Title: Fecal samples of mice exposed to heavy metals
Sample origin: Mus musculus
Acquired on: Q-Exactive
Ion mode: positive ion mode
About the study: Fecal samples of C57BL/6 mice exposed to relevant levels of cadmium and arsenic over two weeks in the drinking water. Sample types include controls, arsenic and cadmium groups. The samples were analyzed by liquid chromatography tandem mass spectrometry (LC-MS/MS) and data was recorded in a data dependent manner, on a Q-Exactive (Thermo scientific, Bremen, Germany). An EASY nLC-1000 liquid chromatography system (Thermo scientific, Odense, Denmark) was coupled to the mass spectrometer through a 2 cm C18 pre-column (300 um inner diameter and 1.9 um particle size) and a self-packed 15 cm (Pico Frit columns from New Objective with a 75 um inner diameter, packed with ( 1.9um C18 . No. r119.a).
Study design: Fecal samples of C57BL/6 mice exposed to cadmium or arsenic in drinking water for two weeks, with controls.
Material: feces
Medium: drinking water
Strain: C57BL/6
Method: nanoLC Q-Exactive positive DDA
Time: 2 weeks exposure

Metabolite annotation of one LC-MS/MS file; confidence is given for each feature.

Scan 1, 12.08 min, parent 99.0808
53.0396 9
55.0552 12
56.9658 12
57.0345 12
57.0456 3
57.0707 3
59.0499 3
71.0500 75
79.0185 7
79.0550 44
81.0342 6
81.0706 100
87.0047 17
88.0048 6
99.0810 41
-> Ion formula C6H11O+; adduct and structure open.
Peaks:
- 99.0810 = C6H11O+ precursor
- 81.0706 = C6H9+ (H2O lost)
- 71.0500 = C4H7O+ (C2H4 lost)
- 57.0345 = C3H5O+ (C3H6 lost)
- 55.0552 = C4H7+ (C2H4O lost)
- 53.0396 = C4H5+ (C2H6O lost)

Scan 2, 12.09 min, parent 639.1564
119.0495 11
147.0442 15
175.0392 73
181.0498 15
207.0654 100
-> Ion formula C28H31O17+; adduct and structure open.
Peaks:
- 207.0654 = C11H11O4+
- 181.0498 = C9H9O4+
- 175.0392 = C10H7O3+
- 147.0442 = C9H7O2+
- 119.0495 = C8H7O+

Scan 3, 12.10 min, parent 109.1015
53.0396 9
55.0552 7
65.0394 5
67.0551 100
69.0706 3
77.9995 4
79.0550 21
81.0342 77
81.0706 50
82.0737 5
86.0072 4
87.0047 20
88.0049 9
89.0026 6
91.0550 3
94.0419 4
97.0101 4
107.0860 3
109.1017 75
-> Ion formula C8H13+; adduct and structure open.
Peaks:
- 109.1017 = C8H13+ precursor
- 81.0706 = C6H9+ (C2H4 lost)
- 79.0550 = C6H7+ (C2H6 lost)
- 67.0551 = C5H7+ (C3H6 lost)
- 65.0394 = C5H5+ (C3H8 lost)
- 55.0552 = C4H7+ (C4H6 lost)
- 53.0396 = C4H5+ (C4H8 lost)

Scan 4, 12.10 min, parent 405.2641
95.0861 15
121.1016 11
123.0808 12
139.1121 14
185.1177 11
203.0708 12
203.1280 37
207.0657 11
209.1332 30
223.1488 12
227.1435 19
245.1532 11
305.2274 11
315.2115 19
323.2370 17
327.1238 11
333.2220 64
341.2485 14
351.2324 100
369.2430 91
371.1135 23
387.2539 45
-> Ion formula C24H37O5+; adduct and structure open. Likely class: Steroids and steroid derivatives.
Peaks:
- 387.2539 = C24H35O4+ (H2O lost)
- 369.2430 = C24H33O3+ (2 H2O lost)
- 351.2324 = C24H31O2+ (3 H2O lost)
- 341.2485 = C23H33O2+ (CH2O2 + H2O lost)
- 333.2220 = C24H29O+ (H8O4 lost)
- 323.2370 = C23H31O+ (CH6O4 lost)
- 315.2115 = C24H27+ (H10O5 lost)
- 305.2274 = C23H29+
- 227.1435 = C16H19O+
- 209.1332 = C16H17+
- 207.0657 = C11H11O4+
- 203.1280 = C10H19O4+
- 203.0708 = C12H11O3+
- 185.1177 = C10H17O3+
- 139.1121 = C9H15O+
- 123.0808 = C8H11O+
- 121.1016 = C9H13+
- 95.0861 = C7H11+

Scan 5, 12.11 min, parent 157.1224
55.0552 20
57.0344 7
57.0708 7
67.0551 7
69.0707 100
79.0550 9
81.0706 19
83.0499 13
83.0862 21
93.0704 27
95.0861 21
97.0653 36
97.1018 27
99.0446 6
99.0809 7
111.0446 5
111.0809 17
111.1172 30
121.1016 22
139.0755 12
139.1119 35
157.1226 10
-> Ion formula C9H17O2+; adduct and structure open.
Peaks:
- 157.1226 = C9H17O2+ precursor
- 139.1119 = C9H15O+ (H2O lost)
- 121.1016 = C9H13+ (2 H2O lost)
- 111.1172 = C8H15+ (CH2O2 lost)
- 111.0809 = C7H11O+ (C2H6O lost)
- 99.0809 = C6H11O+ (C3H6O lost)
- 99.0446 = C5H7O2+ (C4H10 lost)
- 97.1018 = C7H13+ (C2H4O2 lost)
- 97.0653 = C6H9O+ (C3H8O lost)
- 95.0861 = C7H11+ (C2H6O2 lost)
- 93.0704 = C7H9+ (C2H8O2 lost)
- 83.0862 = C6H11+ (C3H6O2 lost)
- 83.0499 = C5H7O+ (C4H10O lost)
- 81.0706 = C6H9+ (C3H8O2 lost)
- 79.0550 = C6H7+ (C3H10O2 lost)
- 69.0707 = C5H9+ (C4H8O2 lost)
- 67.0551 = C5H7+ (C4H10O2 lost)
- 57.0708 = C4H9+
- 57.0344 = C3H5O+
- 55.0552 = C4H7+

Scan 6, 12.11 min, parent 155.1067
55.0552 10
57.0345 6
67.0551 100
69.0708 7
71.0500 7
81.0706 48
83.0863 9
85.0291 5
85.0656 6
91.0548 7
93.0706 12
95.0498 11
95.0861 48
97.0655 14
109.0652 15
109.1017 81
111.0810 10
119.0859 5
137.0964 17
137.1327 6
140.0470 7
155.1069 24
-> Ion formula C9H15O2+; adduct and structure open.
Peaks:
- 155.1069 = C9H15O2+ precursor
- 137.0964 = C9H13O+ (H2O lost)
- 119.0859 = C9H11+ (2 H2O lost)
- 111.0810 = C7H11O+ (C2H4O lost)
- 109.1017 = C8H13+ (CH2O2 lost)
- 109.0652 = C7H9O+ (C2H6O lost)
- 97.0655 = C6H9O+ (C3H6O lost)
- 95.0861 = C7H11+ (C2H4O2 lost)
- 95.0498 = C6H7O+ (C3H8O lost)
- 93.0706 = C7H9+ (C2H6O2 lost)
- 91.0548 = C7H7+ (C2H8O2 lost)
- 85.0656 = C5H9O+ (C4H6O lost)
- 85.0291 = C4H5O2+ (C5H10 lost)
- 83.0863 = C6H11+ (C3H4O2 lost)
- 81.0706 = C6H9+ (C3H6O2 lost)
- 71.0500 = C4H7O+ (C5H8O lost)
- 69.0708 = C5H9+ (C4H6O2 lost)
- 67.0551 = C5H7+ (C4H8O2 lost)
- 57.0345 = C3H5O+ (C6H10O lost)
- 55.0552 = C4H7+

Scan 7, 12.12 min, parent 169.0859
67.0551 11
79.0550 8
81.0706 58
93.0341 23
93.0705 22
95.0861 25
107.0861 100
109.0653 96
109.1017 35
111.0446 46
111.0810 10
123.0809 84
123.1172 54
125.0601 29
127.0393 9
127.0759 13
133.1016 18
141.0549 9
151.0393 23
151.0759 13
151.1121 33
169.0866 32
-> Ion formula C9H13O3+; adduct and structure open.
Peaks:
- 169.0866 = C9H13O3+ precursor
- 151.0759 = C9H11O2+ (H2O lost)
- 141.0549 = C7H9O3+ (C2H4 lost)
- 127.0759 = C7H11O2+ (C2H2O lost)
- 127.0393 = C6H7O3+ (C3H6 lost)
- 125.0601 = C7H9O2+ (C2H4O lost)
- 123.0809 = C8H11O+ (CH2O2 lost)
- 111.0810 = C7H11O+ (C2H2O2 lost)
- 111.0446 = C6H7O2+ (C3H6O lost)
- 109.0653 = C7H9O+ (C2H4O2 lost)
- 107.0861 = C8H11+ (CH2O3 lost)
- 95.0861 = C7H11+ (C2H2O3 lost)
- 93.0705 = C7H9+ (C2H4O3 lost)
- 93.0341 = C6H5O+ (C3H8O2 lost)
- 81.0706 = C6H9+ (C3H4O3 lost)
- 79.0550 = C6H7+ (C3H6O3 lost)
- 67.0551 = C5H7+

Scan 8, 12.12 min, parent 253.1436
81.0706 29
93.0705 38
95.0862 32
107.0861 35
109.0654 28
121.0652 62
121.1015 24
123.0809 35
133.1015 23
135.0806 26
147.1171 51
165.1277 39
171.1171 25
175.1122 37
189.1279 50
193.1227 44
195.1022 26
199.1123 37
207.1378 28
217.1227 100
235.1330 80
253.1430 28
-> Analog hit: artemisinin | CC1CCC2C(C)C(=O)OC3OC4(C)CCC1C32OO4 | [M+H-H2O]+ | delta -12.0000 | -C. That gives C14H21O4+. Treat the relationship as a lead only.
Peaks:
- 253.1430 = C14H21O4+ precursor
- 235.1330 = C14H19O3+ (H2O lost)
- 217.1227 = C14H17O2+ (2 H2O lost)
- 207.1378 = C13H19O2+ (CH2O2 lost)
- 199.1123 = C14H15O+ (3 H2O lost)
- 195.1022 = C11H15O3+ (C3H6O lost)
- 193.1227 = C12H17O2+ (C2H4O2 lost)
- 189.1279 = C13H17O+ (CH2O2 + H2O lost)
- 175.1122 = C12H15O+ (C2H6O3 lost)
- 171.1171 = C13H15+ (CH6O4 lost)
- 165.1277 = C11H17O+ (C3H4O3 lost)
- 147.1171 = C11H15+
- 135.0806 = C9H11O+
- 133.1015 = C10H13+
- 123.0809 = C8H11O+
- 121.1015 = C9H13+
- 121.0652 = C8H9O+
- 109.0654 = C7H9O+
- 107.0861 = C8H11+
- 95.0862 = C7H11+
- 93.0705 = C7H9+
- 81.0706 = C6H9+

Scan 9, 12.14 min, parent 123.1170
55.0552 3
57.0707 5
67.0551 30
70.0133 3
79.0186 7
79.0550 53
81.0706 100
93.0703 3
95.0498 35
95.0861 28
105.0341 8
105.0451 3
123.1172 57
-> Ion formula C9H15+; adduct and structure open.
Peaks:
- 123.1172 = C9H15+ precursor
- 95.0861 = C7H11+ (C2H4 lost)
- 81.0706 = C6H9+ (C3H6 lost)
- 79.0550 = C6H7+ (C3H8 lost)
- 67.0551 = C5H7+ (C4H8 lost)
- 57.0707 = C4H9+ (C5H6 lost)

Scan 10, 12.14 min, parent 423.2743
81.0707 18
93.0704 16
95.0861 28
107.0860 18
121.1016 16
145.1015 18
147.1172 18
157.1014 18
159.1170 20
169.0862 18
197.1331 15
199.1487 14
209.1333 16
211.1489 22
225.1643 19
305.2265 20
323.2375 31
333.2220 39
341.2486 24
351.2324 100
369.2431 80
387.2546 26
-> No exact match. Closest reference: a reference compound, CC(CCC(=O)O)C1CCC2C3C(=O)C(O)C4CC(O)CCC4(C)C3CCC12C ([M+H]+ 407.2792), shifted by +15.9949 (+O). Likely C24H38O6, observed as [M+H]+. Treat the relationship as a lead only.
Peaks:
- 387.2546 = C24H35O4+ (2 H2O lost)
- 369.2431 = C24H33O3+ (3 H2O lost)
- 351.2324 = C24H31O2+ (H8O4 lost)
- 341.2486 = C23H33O2+ (CH6O4 lost)
- 333.2220 = C24H29O+ (H10O5 lost)
- 323.2375 = C23H31O+
- 225.1643 = C17H21+
- 211.1489 = C16H19+
- 199.1487 = C15H19+
- 197.1331 = C15H17+
- 159.1170 = C12H15+
- 157.1014 = C12H13+
- 147.1172 = C11H15+
- 145.1015 = C11H13+
- 121.1016 = C9H13+
- 107.0860 = C8H11+
- 95.0861 = C7H11+
- 93.0704 = C7H9+
- 81.0707 = C6H9+

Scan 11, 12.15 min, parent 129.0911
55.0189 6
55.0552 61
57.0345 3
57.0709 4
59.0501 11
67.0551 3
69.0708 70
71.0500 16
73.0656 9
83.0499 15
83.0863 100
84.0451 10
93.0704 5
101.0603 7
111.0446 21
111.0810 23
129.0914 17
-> Likely formula C7H12O2 ([M+H]+, ion C7H13O2+).
Peaks:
- 129.0914 = C7H13O2+ precursor
- 111.0810 = C7H11O+ (H2O lost)
- 101.0603 = C5H9O2+ (C2H4 lost)
- 93.0704 = C7H9+ (2 H2O lost)
- 83.0863 = C6H11+ (CH2O2 lost)
- 83.0499 = C5H7O+ (C2H6O lost)
- 73.0656 = C4H9O+ (C3H4O lost)
- 71.0500 = C4H7O+ (C3H6O lost)
- 69.0708 = C5H9+ (C2H4O2 lost)
- 59.0501 = C3H7O+ (C4H6O lost)
- 57.0709 = C4H9+ (C3H4O2 lost)
- 55.0552 = C4H7+ (C3H6O2 lost)
- 55.0189 = C3H3O+ (C4H10O lost)

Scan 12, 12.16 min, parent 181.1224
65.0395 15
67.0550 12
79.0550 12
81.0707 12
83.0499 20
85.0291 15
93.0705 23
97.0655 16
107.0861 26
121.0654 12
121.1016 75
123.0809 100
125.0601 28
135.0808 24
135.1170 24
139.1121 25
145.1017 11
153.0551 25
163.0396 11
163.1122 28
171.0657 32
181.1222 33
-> Ion formula C11H17O2+; adduct and structure open. May be an in-source fragment.
Peaks:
- 181.1222 = C11H17O2+ precursor
- 163.1122 = C11H15O+ (H2O lost)
- 145.1017 = C11H13+ (2 H2O lost)
- 139.1121 = C9H15O+ (C2H2O lost)
- 135.1170 = C10H15+ (CH2O2 lost)
- 135.0808 = C9H11O+ (C2H6O lost)
- 125.0601 = C7H9O2+ (C4H8 lost)
- 123.0809 = C8H11O+ (C3H6O lost)
- 121.1016 = C9H13+ (C2H4O2 lost)
- 121.0654 = C8H9O+ (C3H8O lost)
- 107.0861 = C8H11+ (C3H6O2 lost)
- 97.0655 = C6H9O+ (C5H8O lost)
- 93.0705 = C7H9+ (C4H8O2 lost)
- 85.0291 = C4H5O2+ (C7H12 lost)
- 83.0499 = C5H7O+ (C6H10O lost)
- 81.0707 = C6H9+
- 79.0550 = C6H7+
- 67.0550 = C5H7+
- 65.0395 = C5H5+

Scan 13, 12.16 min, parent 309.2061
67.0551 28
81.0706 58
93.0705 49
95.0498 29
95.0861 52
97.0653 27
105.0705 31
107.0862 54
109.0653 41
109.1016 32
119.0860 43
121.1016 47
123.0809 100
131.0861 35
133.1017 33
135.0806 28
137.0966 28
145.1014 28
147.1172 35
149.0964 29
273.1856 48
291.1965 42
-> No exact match. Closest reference: FA 18:3;O ([M+H]+ 295.2268), shifted by +13.9793 (+O -H2). So [M+H]+ of C18H28O4. The scaffold is a hypothesis.
Peaks:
- 291.1965 = C18H27O3+ (H2O lost)
- 273.1856 = C18H25O2+ (2 H2O lost)
- 149.0964 = C10H13O+
- 147.1172 = C11H15+
- 137.0966 = C9H13O+
- 135.0806 = C9H11O+
- 133.1017 = C10H13+
- 131.0861 = C10H11+
- 123.0809 = C8H11O+
- 121.1016 = C9H13+
- 119.0860 = C9H11+
- 109.1016 = C8H13+
- 109.0653 = C7H9O+
- 107.0862 = C8H11+
- 105.0705 = C8H9+
- 97.0653 = C6H9O+
- 95.0861 = C7H11+
- 95.0498 = C6H7O+
- 93.0705 = C7H9+
- 81.0706 = C6H9+
- 67.0551 = C5H7+

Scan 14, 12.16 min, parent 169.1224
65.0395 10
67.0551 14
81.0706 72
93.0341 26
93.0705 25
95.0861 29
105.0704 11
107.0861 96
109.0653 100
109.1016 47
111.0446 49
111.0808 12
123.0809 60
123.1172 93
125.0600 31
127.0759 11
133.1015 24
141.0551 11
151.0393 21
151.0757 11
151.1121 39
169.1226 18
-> Ion formula C10H17O2+; adduct and structure open.
Peaks:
- 169.1226 = C10H17O2+ precursor
- 151.1121 = C10H15O+ (H2O lost)
- 133.1015 = C10H13+ (2 H2O lost)
- 127.0759 = C7H11O2+ (C3H6 lost)
- 125.0600 = C7H9O2+ (C3H8 lost)
- 123.1172 = C9H15+ (CH2O2 lost)
- 123.0809 = C8H11O+ (C2H6O lost)
- 111.0808 = C7H11O+ (C3H6O lost)
- 111.0446 = C6H7O2+ (C4H10 lost)
- 109.1016 = C8H13+ (C2H4O2 lost)
- 109.0653 = C7H9O+ (C3H8O lost)
- 107.0861 = C8H11+ (C2H6O2 lost)
- 105.0704 = C8H9+ (C2H8O2 lost)
- 95.0861 = C7H11+ (C3H6O2 lost)
- 93.0705 = C7H9+ (C3H8O2 lost)
- 81.0706 = C6H9+ (C4H8O2 lost)
- 67.0551 = C5H7+
- 65.0395 = C5H5+

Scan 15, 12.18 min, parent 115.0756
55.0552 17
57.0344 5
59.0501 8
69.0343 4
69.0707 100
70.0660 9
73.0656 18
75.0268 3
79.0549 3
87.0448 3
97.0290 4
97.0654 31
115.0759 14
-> Likely formula C6H10O2 ([M+H]+, ion C6H11O2+). Likely class: Lactones.
Peaks:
- 115.0759 = C6H11O2+ precursor
- 97.0654 = C6H9O+ (H2O lost)
- 73.0656 = C4H9O+ (C2H2O lost)
- 69.0707 = C5H9+ (CH2O2 lost)
- 59.0501 = C3H7O+ (C3H4O lost)
- 57.0344 = C3H5O+ (C3H6O lost)
- 55.0552 = C4H7+ (C2H4O2 lost)

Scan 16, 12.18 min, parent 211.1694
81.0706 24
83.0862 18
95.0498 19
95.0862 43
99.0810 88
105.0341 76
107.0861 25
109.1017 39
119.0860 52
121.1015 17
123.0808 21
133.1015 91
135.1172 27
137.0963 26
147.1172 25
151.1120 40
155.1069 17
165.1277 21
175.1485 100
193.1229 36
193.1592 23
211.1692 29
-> Likely formula C13H22O2 ([M+H]+, ion C13H23O2+).
Peaks:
- 211.1692 = C13H23O2+ precursor
- 193.1592 = C13H21O+ (H2O lost)
- 175.1485 = C13H19+ (2 H2O lost)
- 165.1277 = C11H17O+ (C2H6O lost)
- 155.1069 = C9H15O2+ (C4H8 lost)
- 151.1120 = C10H15O+ (C3H8O lost)
- 147.1172 = C11H15+ (C2H8O2 lost)
- 137.0963 = C9H13O+ (C4H10O lost)
- 135.1172 = C10H15+ (C3H8O2 lost)
- 133.1015 = C10H13+ (C3H10O2 lost)
- 123.0808 = C8H11O+ (C5H12O lost)
- 121.1015 = C9H13+ (C4H10O2 lost)
- 109.1017 = C8H13+
- 107.0861 = C8H11+
- 99.0810 = C6H11O+
- 95.0862 = C7H11+
- 95.0498 = C6H7O+
- 83.0862 = C6H11+
- 81.0706 = C6H9+

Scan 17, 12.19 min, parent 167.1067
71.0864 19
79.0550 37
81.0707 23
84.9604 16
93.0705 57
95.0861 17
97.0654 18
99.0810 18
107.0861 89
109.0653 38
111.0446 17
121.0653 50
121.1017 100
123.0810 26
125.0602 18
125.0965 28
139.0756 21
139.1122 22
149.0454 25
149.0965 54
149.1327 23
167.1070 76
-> Ion formula C10H15O2+; adduct and structure open.
Peaks:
- 167.1070 = C10H15O2+ precursor
- 149.0965 = C10H13O+ (H2O lost)
- 139.1122 = C9H15O+ (CO lost)
- 139.0756 = C8H11O2+ (C2H4 lost)
- 125.0965 = C8H13O+ (C2H2O lost)
- 125.0602 = C7H9O2+ (C3H6 lost)
- 123.0810 = C8H11O+ (C2H4O lost)
- 121.1017 = C9H13+ (CH2O2 lost)
- 121.0653 = C8H9O+ (C2H6O lost)
- 111.0446 = C6H7O2+ (C4H8 lost)
- 109.0653 = C7H9O+ (C3H6O lost)
- 107.0861 = C8H11+ (C2H4O2 lost)
- 99.0810 = C6H11O+ (C4H4O lost)
- 97.0654 = C6H9O+ (C4H6O lost)
- 95.0861 = C7H11+ (C3H4O2 lost)
- 93.0705 = C7H9+ (C3H6O2 lost)
- 81.0707 = C6H9+ (C4H6O2 lost)
- 79.0550 = C6H7+ (C4H8O2 lost)
- 71.0864 = C5H11+ (C5H4O2 lost)

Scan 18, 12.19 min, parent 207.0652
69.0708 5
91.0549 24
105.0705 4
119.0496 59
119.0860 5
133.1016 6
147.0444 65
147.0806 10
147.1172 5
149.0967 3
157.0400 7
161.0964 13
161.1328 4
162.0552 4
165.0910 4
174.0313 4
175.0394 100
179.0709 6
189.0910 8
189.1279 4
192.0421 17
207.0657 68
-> Ion formula C11H11O4+; adduct and structure open. Likely class: Cinnamic acids and derivatives.
Peaks:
- 207.0657 = C11H11O4+ precursor
- 192.0421 = C10H8O4+•
- 179.0709 = C10H11O3+ (CO lost)
- 175.0394 = C10H7O3+ (CH4O lost)
- 147.0444 = C9H7O2+ (C2H4O2 lost)
- 119.0860 = C9H11+ (C2O4 lost)
- 119.0496 = C8H7O+ (C3H4O3 lost)
- 91.0549 = C7H7+

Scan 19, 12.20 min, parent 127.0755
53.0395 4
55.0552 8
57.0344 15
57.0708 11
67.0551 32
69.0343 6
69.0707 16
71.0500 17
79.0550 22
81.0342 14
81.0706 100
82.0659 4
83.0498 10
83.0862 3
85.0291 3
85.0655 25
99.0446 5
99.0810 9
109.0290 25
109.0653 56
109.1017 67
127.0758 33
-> Ion formula C7H11O2+; adduct and structure open. May be an in-source fragment.
Peaks:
- 127.0758 = C7H11O2+ precursor
- 109.0653 = C7H9O+ (H2O lost)
- 99.0810 = C6H11O+ (CO lost)
- 99.0446 = C5H7O2+ (C2H4 lost)
- 85.0655 = C5H9O+ (C2H2O lost)
- 83.0498 = C5H7O+ (C2H4O lost)
- 81.0706 = C6H9+ (CH2O2 lost)
- 81.0342 = C5H5O+ (C2H6O lost)
- 79.0550 = C6H7+ (CH4O2 lost)
- 71.0500 = C4H7O+ (C3H4O lost)
- 69.0707 = C5H9+ (C2H2O2 lost)
- 69.0343 = C4H5O+ (C3H6O lost)
- 67.0551 = C5H7+ (C2H4O2 lost)
- 57.0708 = C4H9+ (C3H2O2 lost)
- 57.0344 = C3H5O+ (C4H6O lost)
- 55.0552 = C4H7+ (C3H4O2 lost)
- 53.0395 = C4H5+ (C3H6O2 lost)

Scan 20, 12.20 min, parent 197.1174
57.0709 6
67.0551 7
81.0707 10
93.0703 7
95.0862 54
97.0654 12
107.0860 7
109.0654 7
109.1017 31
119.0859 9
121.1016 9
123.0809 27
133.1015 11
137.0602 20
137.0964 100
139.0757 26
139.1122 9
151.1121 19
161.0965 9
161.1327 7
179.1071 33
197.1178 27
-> Ion formula C11H17O3+; adduct and structure open.
Peaks:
- 197.1178 = C11H17O3+ precursor
- 179.1071 = C11H15O2+ (H2O lost)
- 161.0965 = C11H13O+ (2 H2O lost)
- 151.1121 = C10H15O+ (CH2O2 lost)
- 139.1122 = C9H15O+ (C2H2O2 lost)
- 139.0757 = C8H11O2+ (C3H6O lost)
- 137.0964 = C9H13O+ (C2H4O2 lost)
- 137.0602 = C8H9O2+ (C3H8O lost)
- 133.1015 = C10H13+ (CH2O2 + H2O lost)
- 123.0809 = C8H11O+ (C3H6O2 lost)
- 121.1016 = C9H13+ (C2H4O3 lost)
- 119.0859 = C9H11+ (C2H6O3 lost)
- 109.1017 = C8H13+ (C3H4O3 lost)
- 109.0654 = C7H9O+ (C4H8O2 lost)
- 107.0860 = C8H11+ (C3H6O3 lost)
- 97.0654 = C6H9O+
- 95.0862 = C7H11+
- 93.0703 = C7H9+
- 81.0707 = C6H9+
- 67.0551 = C5H7+
- 57.0709 = C4H9+

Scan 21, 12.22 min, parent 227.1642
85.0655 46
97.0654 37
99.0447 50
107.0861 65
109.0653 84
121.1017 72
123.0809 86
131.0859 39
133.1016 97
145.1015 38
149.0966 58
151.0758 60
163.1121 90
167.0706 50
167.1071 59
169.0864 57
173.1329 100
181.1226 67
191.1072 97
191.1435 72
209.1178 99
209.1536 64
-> Likely formula C13H22O3 ([M+H]+, ion C13H23O3+).
Peaks:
- 209.1536 = C13H21O2+ (H2O lost)
- 191.1435 = C13H19O+ (2 H2O lost)
- 181.1226 = C11H17O2+ (C2H6O lost)
- 173.1329 = C13H17+ (3 H2O lost)
- 169.0864 = C9H13O3+ (C4H10 lost)
- 167.1071 = C10H15O2+ (C3H8O lost)
- 163.1121 = C11H15O+ (C2H8O2 lost)
- 149.0966 = C10H13O+ (C3H10O2 lost)
- 145.1015 = C11H13+ (C2H10O3 lost)
- 133.1016 = C10H13+ (C3H10O3 lost)
- 131.0859 = C10H11+ (C3H12O3 lost)
- 123.0809 = C8H11O+
- 121.1017 = C9H13+
- 109.0653 = C7H9O+
- 107.0861 = C8H11+
- 99.0447 = C5H7O2+
- 97.0654 = C6H9O+
- 85.0655 = C5H9O+

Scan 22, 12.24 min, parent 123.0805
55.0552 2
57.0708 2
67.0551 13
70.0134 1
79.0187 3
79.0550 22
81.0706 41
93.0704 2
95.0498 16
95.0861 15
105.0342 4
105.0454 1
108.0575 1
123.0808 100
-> Ion formula C8H11O+; adduct and structure open.
Peaks:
- 123.0808 = C8H11O+ precursor
- 95.0861 = C7H11+ (CO lost)
- 95.0498 = C6H7O+ (C2H4 lost)
- 93.0704 = C7H9+ (CH2O lost)
- 81.0706 = C6H9+ (C2H2O lost)
- 79.0550 = C6H7+ (C2H4O lost)
- 79.0187 = C5H3O+ (C3H8 lost)
- 67.0551 = C5H7+ (C3H4O lost)
- 57.0708 = C4H9+ (C4H2O lost)
- 55.0552 = C4H7+ (C4H4O lost)

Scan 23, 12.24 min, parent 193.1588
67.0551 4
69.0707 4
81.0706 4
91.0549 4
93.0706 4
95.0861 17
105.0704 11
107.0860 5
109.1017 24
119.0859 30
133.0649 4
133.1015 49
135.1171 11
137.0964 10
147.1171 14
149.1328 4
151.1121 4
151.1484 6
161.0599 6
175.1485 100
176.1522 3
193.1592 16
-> Ion formula C13H21O+; adduct and structure open.
Peaks:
- 193.1592 = C13H21O+ precursor
- 175.1485 = C13H19+ (H2O lost)
- 151.1484 = C11H19+ (C2H2O lost)
- 147.1171 = C11H15+ (C2H6O lost)
- 137.0964 = C9H13O+ (C4H8 lost)
- 135.1171 = C10H15+ (C3H6O lost)
- 133.1015 = C10H13+ (C3H8O lost)
- 119.0859 = C9H11+ (C4H10O lost)
- 109.1017 = C8H13+ (C5H8O lost)
- 107.0860 = C8H11+ (C5H10O lost)
- 105.0704 = C8H9+ (C5H12O lost)
- 95.0861 = C7H11+ (C6H10O lost)
- 91.0549 = C7H7+
- 81.0706 = C6H9+

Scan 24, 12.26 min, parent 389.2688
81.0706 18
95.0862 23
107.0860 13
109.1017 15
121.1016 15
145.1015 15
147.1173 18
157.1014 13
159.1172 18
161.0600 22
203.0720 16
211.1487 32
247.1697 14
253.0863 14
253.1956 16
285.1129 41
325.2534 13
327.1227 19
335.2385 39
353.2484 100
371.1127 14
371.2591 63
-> Ion formula C24H37O4+; adduct and structure open. Likely class: Steroids and steroid derivatives.
Peaks:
- 371.2591 = C24H35O3+ (H2O lost)
- 353.2484 = C24H33O2+ (2 H2O lost)
- 335.2385 = C24H31O+ (3 H2O lost)
- 325.2534 = C23H33O+ (CH2O2 + H2O lost)
- 253.1956 = C19H25+
- 247.1697 = C16H23O2+
- 211.1487 = C16H19+
- 203.0720 = C12H11O3+
- 161.0600 = C10H9O2+
- 159.1172 = C12H15+
- 157.1014 = C12H13+
- 147.1173 = C11H15+
- 145.1015 = C11H13+
- 121.1016 = C9H13+
- 109.1017 = C8H13+
- 107.0860 = C8H11+
- 95.0862 = C7H11+
- 81.0706 = C6H9+
Possible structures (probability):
- CC(CCC(=O)O)C1CCC2C3C(=O)C(O)C4CC(O)CCC4(C)C3CCC12C as [M+H-H2O]+ (0.08)
- CC(CCC(=O)O)C1C(O)CC2C3C(O)C(O)C4CC(O)CCC4(C)C3CCC21C as [M+H-2H2O]+ (in silico) (0.05)
- CC(CCC(=O)O)C1CCC2C3C(O)C(O)C4CC(O)CCC4(C)C3CC(O)C12C as [M+H-2H2O]+ (0.03)
- something else (0.84)

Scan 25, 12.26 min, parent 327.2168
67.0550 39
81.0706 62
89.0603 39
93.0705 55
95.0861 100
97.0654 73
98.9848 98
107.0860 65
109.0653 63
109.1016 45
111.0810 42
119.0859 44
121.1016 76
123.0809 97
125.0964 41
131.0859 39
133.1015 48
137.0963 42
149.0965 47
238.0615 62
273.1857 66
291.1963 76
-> Likely formula C18H30O5 ([M+H]+, ion C18H31O5+).
Peaks:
- 291.1963 = C18H27O3+ (2 H2O lost)
- 273.1857 = C18H25O2+ (3 H2O lost)
- 149.0965 = C10H13O+
- 137.0963 = C9H13O+
- 133.1015 = C10H13+
- 131.0859 = C10H11+
- 125.0964 = C8H13O+
- 123.0809 = C8H11O+
- 121.1016 = C9H13+
- 119.0859 = C9H11+
- 111.0810 = C7H11O+
- 109.1016 = C8H13+
- 109.0653 = C7H9O+
- 107.0860 = C8H11+
- 97.0654 = C6H9O+
- 95.0861 = C7H11+
- 93.0705 = C7H9+
- 81.0706 = C6H9+
- 67.0550 = C5H7+
